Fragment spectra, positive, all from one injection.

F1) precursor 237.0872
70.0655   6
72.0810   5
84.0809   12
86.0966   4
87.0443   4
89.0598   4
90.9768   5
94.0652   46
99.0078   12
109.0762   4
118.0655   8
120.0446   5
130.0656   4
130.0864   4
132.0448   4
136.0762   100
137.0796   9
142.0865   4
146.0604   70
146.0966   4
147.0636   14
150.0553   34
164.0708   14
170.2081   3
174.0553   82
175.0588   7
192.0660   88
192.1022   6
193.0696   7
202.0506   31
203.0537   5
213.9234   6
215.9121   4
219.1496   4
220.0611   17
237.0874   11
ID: [M+H]+ of C11H12N2O4. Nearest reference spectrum Formylkynurenine, NC(CC(=O)c1ccccc1NC=O)C(=O)O; the fit is partial, so an isomer is as likely. Compound class: Organic oxygen compounds > Organooxygen compounds. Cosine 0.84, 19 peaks. tR 0.5 min.
Peak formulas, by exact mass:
- m/z 70.0655 C4H8N+
- m/z 84.0809 C5H10N+
- m/z 94.0652 C6H8N+
- m/z 99.0078 C4H3O3+
- m/z 118.0655 C8H8N+
- m/z 120.0446 C7H6NO+
- m/z 130.0656 C9H8N+
- m/z 132.0448 C8H6NO+
- m/z 136.0762 C8H10NO+
- m/z 146.0604 C9H8NO+ (loss of C2H5NO3)
- m/z 150.0553 C8H8NO2+ (loss of C3H5NO2)
- m/z 164.0708 C9H10NO2+ (loss of C2H3NO2)
- m/z 174.0553 C10H8NO2+ (loss of CH5NO2)
- m/z 192.0660 C10H10NO3+ (loss of CH3NO)
- m/z 202.0506 C11H8NO3+ (loss of H2O + NH3)
- m/z 220.0611 C11H10NO4+ (loss of NH3)
- m/z 237.0874 C11H13N2O4+ (precursor)

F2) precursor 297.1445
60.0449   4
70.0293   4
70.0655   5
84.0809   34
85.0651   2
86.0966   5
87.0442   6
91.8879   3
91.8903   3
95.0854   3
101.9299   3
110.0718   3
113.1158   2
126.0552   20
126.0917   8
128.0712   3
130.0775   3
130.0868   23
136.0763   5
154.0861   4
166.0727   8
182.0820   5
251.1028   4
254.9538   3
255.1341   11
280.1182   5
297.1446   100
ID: Ion C14H21N2O5+, likely [M+H]+ of C14H20N2O5; structure open. Likely class: Carboxylic acids and derivatives. tR 0.6 min.
Structure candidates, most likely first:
- 0.07 CC(=O)NC(CCCCn1cc(O)c(=O)cc1C)C(=O)O as [M+H]+ (in silico)
- 0.04 CC(=O)NC(CCCC[n+]1cc(O)cc(CO)c1)C(=O)O as [M]+
- 0.04 CC(=O)NC(CCCCn1ccc(=O)c(O)c1C)C(=O)O as [M+H]+ (in silico)
- 0.85 none of these
Peak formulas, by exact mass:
- m/z 60.0449 C2H6NO+
- m/z 70.0293 C3H4NO+
- m/z 70.0655 C4H8N+
- m/z 84.0809 C5H10N+
- m/z 85.0651 C5H9O+
- m/z 86.0966 C5H12N+
- m/z 87.0442 C4H7O2+
- m/z 95.0854 C7H11+
- m/z 126.0552 C6H8NO2+
- m/z 126.0917 C7H12NO+
- m/z 128.0712 C6H10NO2+
- m/z 130.0868 C6H12NO2+
- m/z 136.0763 C8H10NO+
- m/z 154.0861 C8H12NO2+
- m/z 182.0820 C9H12NO3+
- m/z 251.1028 C12H15N2O4+ (loss of C2H6O)
- m/z 255.1341 C12H19N2O4+ (loss of C2H2O)
- m/z 280.1182 C14H18NO5+ (loss of NH3)
- m/z 297.1446 C14H21N2O5+ (precursor)

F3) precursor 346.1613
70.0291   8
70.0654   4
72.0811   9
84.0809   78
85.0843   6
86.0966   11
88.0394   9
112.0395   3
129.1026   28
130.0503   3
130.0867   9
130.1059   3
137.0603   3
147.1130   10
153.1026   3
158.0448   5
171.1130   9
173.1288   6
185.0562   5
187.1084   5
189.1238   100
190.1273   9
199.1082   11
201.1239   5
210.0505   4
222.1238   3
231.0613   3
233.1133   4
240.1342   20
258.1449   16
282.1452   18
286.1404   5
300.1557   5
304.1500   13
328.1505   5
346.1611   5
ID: Ion C14H24N3O7+, likely [M+H]+ of C14H23N3O7; structure open. tR 0.5 min.
Structure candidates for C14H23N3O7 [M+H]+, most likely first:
- 0.15 CC(=O)NCCCCC(NC(=O)C(CC(=O)O)NC(C)=O)C(=O)O (in silico)
- 0.85 none of these
Peak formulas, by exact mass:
- m/z 70.0291 C3H4NO+
- m/z 72.0811 C4H10N+
- m/z 84.0809 C5H10N+
- m/z 86.0966 C5H12N+
- m/z 88.0394 C3H6NO2+
- m/z 129.1026 C6H13N2O+
- m/z 130.0867 C6H12NO2+
- m/z 147.1130 C6H15N2O2+
- m/z 158.0448 C6H8NO4+
- m/z 171.1130 C8H15N2O2+
- m/z 173.1288 C8H17N2O2+
- m/z 185.0562 C7H9N2O4+
- m/z 187.1084 C8H15N2O3+
- m/z 189.1238 C8H17N2O3+
- m/z 199.1082 C9H15N2O3+
- m/z 201.1239 C9H17N2O3+
- m/z 240.1342 C11H18N3O3+
- m/z 258.1449 C11H20N3O4+ (loss of C3H4O3)
- m/z 282.1452 C13H20N3O4+ (loss of CH2O2 + H2O)
- m/z 286.1404 C12H20N3O5+ (loss of C2H4O2)
- m/z 300.1557 C13H22N3O5+ (loss of CH2O2)
- m/z 304.1500 C12H22N3O6+ (loss of C2H2O)
- m/z 328.1505 C14H22N3O6+ (loss of H2O)
- m/z 346.1611 C14H24N3O7+ (precursor)

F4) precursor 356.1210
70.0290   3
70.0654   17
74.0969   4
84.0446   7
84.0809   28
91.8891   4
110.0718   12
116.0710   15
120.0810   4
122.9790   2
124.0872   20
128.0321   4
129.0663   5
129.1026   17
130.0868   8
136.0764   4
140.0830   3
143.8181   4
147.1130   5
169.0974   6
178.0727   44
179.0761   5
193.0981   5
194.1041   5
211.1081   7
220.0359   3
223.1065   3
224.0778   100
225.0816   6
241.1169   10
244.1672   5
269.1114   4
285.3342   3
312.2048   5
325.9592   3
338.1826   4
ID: Ion C13H18N5O7+, likely [M+H]+ of C13H17N5O7; structure open. tR 0.5 min.
Structure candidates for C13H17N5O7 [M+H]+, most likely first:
- 0.39 CC(Nc1nc(O)c2ncn(C3OC(CO)C(O)C3O)c2n1)C(=O)O
- 0.04 CC(C(=O)O)C12N=CN(C3OC(CO)C(O)C3O)C1=NC(=N)NC2=O
- 0.57 none of these
Peak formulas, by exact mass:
- m/z 70.0654 C4H8N+
- m/z 74.0969 C4H12N+
- m/z 84.0446 C4H6NO+
- m/z 84.0809 C5H10N+
- m/z 110.0718 C5H8N3+
- m/z 116.0710 C5H10NO2+
- m/z 120.0810 C8H10N+
- m/z 124.0872 C6H10N3+
- m/z 129.0663 C5H9N2O2+
- m/z 129.1026 C6H13N2O+
- m/z 130.0868 C6H12NO2+
- m/z 136.0764 C8H10NO+
- m/z 169.0974 C8H13N2O2+
- m/z 178.0727 C7H8N5O+
- m/z 193.0981 C10H13N2O2+
- m/z 194.1041 C8H12N5O+
- m/z 211.1081 C10H15N2O3+
- m/z 224.0778 C8H10N5O3+

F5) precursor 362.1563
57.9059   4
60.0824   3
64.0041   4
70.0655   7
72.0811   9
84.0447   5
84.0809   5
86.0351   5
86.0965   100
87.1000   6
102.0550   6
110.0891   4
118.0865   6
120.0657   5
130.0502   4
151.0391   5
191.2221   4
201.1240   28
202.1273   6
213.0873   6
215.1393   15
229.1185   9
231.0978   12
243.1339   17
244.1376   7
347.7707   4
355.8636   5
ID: Ion C14H24N3O8+, likely [M+H]+ of C14H23N3O8; structure open. tR 0.6 min.
Structure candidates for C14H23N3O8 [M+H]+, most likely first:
- 0.18 Leu-Asp-Asp, CC(C)CC(N)C(=O)NC(CC(=O)O)C(=O)NC(CC(=O)O)C(=O)O
- 0.82 none of these
Peak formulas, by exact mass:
- m/z 70.0655 C4H8N+
- m/z 72.0811 C4H10N+
- m/z 84.0447 C4H6NO+
- m/z 84.0809 C5H10N+
- m/z 86.0965 C5H12N+
- m/z 102.0550 C4H8NO2+
- m/z 118.0865 C5H12NO2+
- m/z 120.0657 C4H10NO3+
- m/z 130.0502 C5H8NO3+
- m/z 151.0391 C8H7O3+
- m/z 201.1240 C9H17N2O3+
- m/z 213.0873 C9H13N2O4+
- m/z 215.1393 C10H19N2O3+
- m/z 229.1185 C10H17N2O4+
- m/z 231.0978 C9H15N2O5+
- m/z 243.1339 C11H19N2O4+

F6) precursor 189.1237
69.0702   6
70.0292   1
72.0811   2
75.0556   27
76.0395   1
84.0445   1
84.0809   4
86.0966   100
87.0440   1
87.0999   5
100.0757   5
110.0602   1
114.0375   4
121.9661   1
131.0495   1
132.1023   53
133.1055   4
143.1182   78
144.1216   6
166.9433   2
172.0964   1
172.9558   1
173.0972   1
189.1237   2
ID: Ion formula C8H17N2O3+; adduct and structure open. Likely class: Carboxylic acids and derivatives. tR 0.5 min.
Peak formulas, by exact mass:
- m/z 69.0702 C5H9+
- m/z 75.0556 C2H7N2O+
- m/z 86.0966 C5H12N+
- m/z 100.0757 C5H10NO+ (loss of C3H7NO2)
- m/z 132.1023 C6H14NO2+ (loss of C2H3NO)
- m/z 143.1182 C7H15N2O+ (loss of CH2O2)
- m/z 189.1237 C8H17N2O3+ (precursor)

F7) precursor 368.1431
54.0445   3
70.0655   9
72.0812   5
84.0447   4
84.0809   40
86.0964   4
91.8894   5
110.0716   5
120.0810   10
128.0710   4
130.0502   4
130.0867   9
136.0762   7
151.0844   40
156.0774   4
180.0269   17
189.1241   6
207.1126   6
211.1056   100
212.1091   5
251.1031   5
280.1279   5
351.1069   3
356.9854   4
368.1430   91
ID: Ion C14H23N3NaO7+, likely [M+Na]+ of C14H23N3O7; structure open. tR 0.5 min.
Peak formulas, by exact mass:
- m/z 70.0655 C4H8N+
- m/z 72.0812 C4H10N+
- m/z 84.0809 C5H10N+
- m/z 86.0964 C5H12N+
- m/z 110.0716 C5H8N3+
- m/z 120.0810 C8H10N+
- m/z 128.0710 C6H10NO2+
- m/z 130.0867 C6H12NO2+
- m/z 136.0762 C8H10NO+
- m/z 151.0844 C6H12N2NaO+
- m/z 156.0774 C6H10N3O2+
- m/z 180.0269 C6H7NNaO4+
- m/z 189.1241 C8H17N2O3+
- m/z 207.1126 C11H15N2O2+
- m/z 211.1056 C8H16N2NaO3+
- m/z 251.1031 C12H15N2O4+
- m/z 280.1279 C11H19N3NaO4+ (loss of C3H4O3)
- m/z 368.1430 C14H23N3NaO7+ (precursor)

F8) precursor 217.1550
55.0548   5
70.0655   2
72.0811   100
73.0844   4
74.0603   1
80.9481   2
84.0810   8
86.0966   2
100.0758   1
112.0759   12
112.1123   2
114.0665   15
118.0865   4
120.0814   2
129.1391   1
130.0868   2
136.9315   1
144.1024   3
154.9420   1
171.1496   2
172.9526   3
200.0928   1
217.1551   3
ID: C10H20N2O3, [M+H]+: Valylvaline or an isomer (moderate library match). CC(C)C(N)C(=O)NC(C(=O)O)C(C)C. (Carboxylic acids and derivatives). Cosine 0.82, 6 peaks. tR 0.5 min.
Peak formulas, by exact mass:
- m/z 55.0548 C4H7+
- m/z 70.0655 C4H8N+
- m/z 72.0811 C4H10N+
- m/z 118.0865 C5H12NO2+ (loss of C5H9NO)
- m/z 171.1496 C9H19N2O+ (loss of CH2O2)
- m/z 217.1551 C10H21N2O3+ (precursor)

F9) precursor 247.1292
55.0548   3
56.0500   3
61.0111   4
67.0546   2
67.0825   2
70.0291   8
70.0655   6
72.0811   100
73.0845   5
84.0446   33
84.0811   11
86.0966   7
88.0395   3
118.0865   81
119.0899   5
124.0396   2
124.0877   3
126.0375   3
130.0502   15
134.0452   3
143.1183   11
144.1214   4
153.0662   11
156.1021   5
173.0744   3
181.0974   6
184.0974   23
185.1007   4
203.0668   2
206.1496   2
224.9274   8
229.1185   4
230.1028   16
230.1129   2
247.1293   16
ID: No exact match. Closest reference: gamma-Glutamylleucine, CC(C)CC(N=C(O)CCC(N)C(=O)O)C(=O)O ([M+H]+ 261.1445), shifted by -14.0157 (-CH2). (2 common, 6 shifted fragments) Likely C10H18N2O5, observed as [M+H]+. Probably one CH2 fewer (demethylated form or lower homolog); the site is not known. Treat the relationship as a lead only. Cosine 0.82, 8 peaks. tR 0.5 min.
Peak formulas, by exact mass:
- m/z 56.0500 C3H6N+
- m/z 70.0291 C3H4NO+
- m/z 72.0811 C4H10N+
- m/z 84.0446 C4H6NO+
- m/z 86.0966 C5H12N+
- m/z 88.0395 C3H6NO2+
- m/z 118.0865 C5H12NO2+
- m/z 130.0502 C5H8NO3+
- m/z 156.1021 C8H14NO2+ (loss of C2H5NO3)
- m/z 184.0974 C9H14NO3+ (loss of CH5NO2)
- m/z 229.1185 C10H17N2O4+ (loss of H2O)
- m/z 230.1028 C10H16NO5+ (loss of NH3)
- m/z 247.1293 C10H19N2O5+ (precursor)

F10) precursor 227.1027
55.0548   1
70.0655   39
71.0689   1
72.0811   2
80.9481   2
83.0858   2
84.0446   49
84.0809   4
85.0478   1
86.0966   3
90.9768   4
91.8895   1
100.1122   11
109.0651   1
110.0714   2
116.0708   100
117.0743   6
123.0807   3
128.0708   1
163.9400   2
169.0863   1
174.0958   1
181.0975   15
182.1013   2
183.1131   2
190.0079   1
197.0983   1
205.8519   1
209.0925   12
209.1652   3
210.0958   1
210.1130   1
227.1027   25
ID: [M+H]+ of PyroGlu-Pro (C10H14N2O4); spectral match. O=C1CCC(C(=O)N2CCCC2C(=O)O)N1 No standard was run, so an isomer is possible. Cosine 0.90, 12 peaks. tR 0.5 min.
Peak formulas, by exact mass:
- m/z 70.0655 C4H8N+ pyrrolinium (proline/pyrrolidine immonium)
- m/z 72.0811 C4H10N+
- m/z 84.0446 C4H6NO+ (*C1CCC(=O)N1)
- m/z 84.0809 C5H10N+
- m/z 86.0966 C5H12N+
- m/z 116.0708 C5H10NO2+
- m/z 181.0975 C9H13N2O2+ (loss of CH2O2)
- m/z 183.1131 C9H15N2O2+ (loss of CO2)
- m/z 209.0925 C10H13N2O3+ (loss of H2O)
- m/z 227.1027 C10H15N2O4+ (precursor)

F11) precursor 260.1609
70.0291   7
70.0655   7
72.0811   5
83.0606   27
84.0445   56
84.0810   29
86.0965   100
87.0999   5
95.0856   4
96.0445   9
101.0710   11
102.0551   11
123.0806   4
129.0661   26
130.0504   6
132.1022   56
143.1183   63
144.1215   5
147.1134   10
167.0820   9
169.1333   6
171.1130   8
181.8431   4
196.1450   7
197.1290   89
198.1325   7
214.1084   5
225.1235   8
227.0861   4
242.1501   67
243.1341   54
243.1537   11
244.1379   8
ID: Ion C11H22N3O4+, likely [M+H]+ of C11H21N3O4; structure open. Likely class: Carboxylic acids and derivatives. tR 0.6 min.
Structure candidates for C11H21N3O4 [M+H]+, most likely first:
- 0.10 Gln-Ile, CCC(C)C(NC(=O)C(N)CCC(N)=O)C(=O)O
- 0.06 Gln-Leu, CC(C)CC(NC(=O)C(N)CCC(N)=O)C(=O)O
- 0.84 none of these
Peak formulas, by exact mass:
- m/z 70.0291 C3H4NO+
- m/z 70.0655 C4H8N+
- m/z 72.0811 C4H10N+
- m/z 83.0606 C4H7N2+
- m/z 84.0445 C4H6NO+
- m/z 84.0810 C5H10N+
- m/z 86.0965 C5H12N+
- m/z 96.0445 C5H6NO+
- m/z 101.0710 C4H9N2O+
- m/z 102.0551 C4H8NO2+
- m/z 129.0661 C5H9N2O2+
- m/z 130.0504 C5H8NO3+
- m/z 132.1022 C6H14NO2+
- m/z 143.1183 C7H15N2O+
- m/z 147.1134 C6H15N2O2+
- m/z 167.0820 C8H11N2O2+ (loss of C3H11NO2)
- m/z 169.1333 C9H17N2O+ (loss of C2H5NO3)
- m/z 171.1130 C8H15N2O2+ (loss of C3H7NO2)
- m/z 196.1450 C10H18N3O+ (loss of CH2O2 + H2O)
- m/z 197.1290 C10H17N2O2+ (loss of CH5NO2)
- m/z 214.1084 C10H16NO4+ (loss of CH6N2)
- m/z 225.1235 C11H17N2O3+ (loss of H2O + NH3)
- m/z 242.1501 C11H20N3O3+ (loss of H2O)
- m/z 243.1341 C11H19N2O4+ (loss of NH3)

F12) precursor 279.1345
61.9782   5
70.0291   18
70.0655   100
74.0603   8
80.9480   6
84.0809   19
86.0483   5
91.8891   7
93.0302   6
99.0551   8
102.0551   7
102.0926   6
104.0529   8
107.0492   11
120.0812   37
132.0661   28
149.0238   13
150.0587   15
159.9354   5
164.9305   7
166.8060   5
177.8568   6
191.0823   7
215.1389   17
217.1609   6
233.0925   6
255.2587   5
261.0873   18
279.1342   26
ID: Ion C14H19N2O4+, likely [M+H]+ of C14H18N2O4; structure open. Likely class: Carboxylic acids and derivatives. tR 0.5 min.
Structure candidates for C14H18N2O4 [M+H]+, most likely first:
- 0.12 NC(Cc1ccccc1)C(=O)N1CC(O)CC1C(=O)O
- 0.88 none of these
Peak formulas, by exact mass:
- m/z 70.0291 C3H4NO+
- m/z 70.0655 C4H8N+
- m/z 74.0603 C3H8NO+
- m/z 84.0809 C5H10N+
- m/z 99.0551 C4H7N2O+
- m/z 102.0551 C4H8NO2+
- m/z 107.0492 C7H7O+
- m/z 120.0812 C8H10N+
- m/z 132.0661 C5H10NO3+
- m/z 149.0238 C8H5O3+
- m/z 191.0823 C10H11N2O2+ (loss of C4H8O2)
- m/z 233.0925 C12H13N2O3+ (loss of C2H6O)
- m/z 279.1342 C14H19N2O4+ (precursor)

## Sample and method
Source: Mus musculus
Instrument: Q Exactive
Preparation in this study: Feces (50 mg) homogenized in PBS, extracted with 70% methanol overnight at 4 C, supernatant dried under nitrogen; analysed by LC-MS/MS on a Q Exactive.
Material: feces
Treatment: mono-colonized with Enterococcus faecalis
Dataset: Mono-Colonized GF Reporter Mice
Accession: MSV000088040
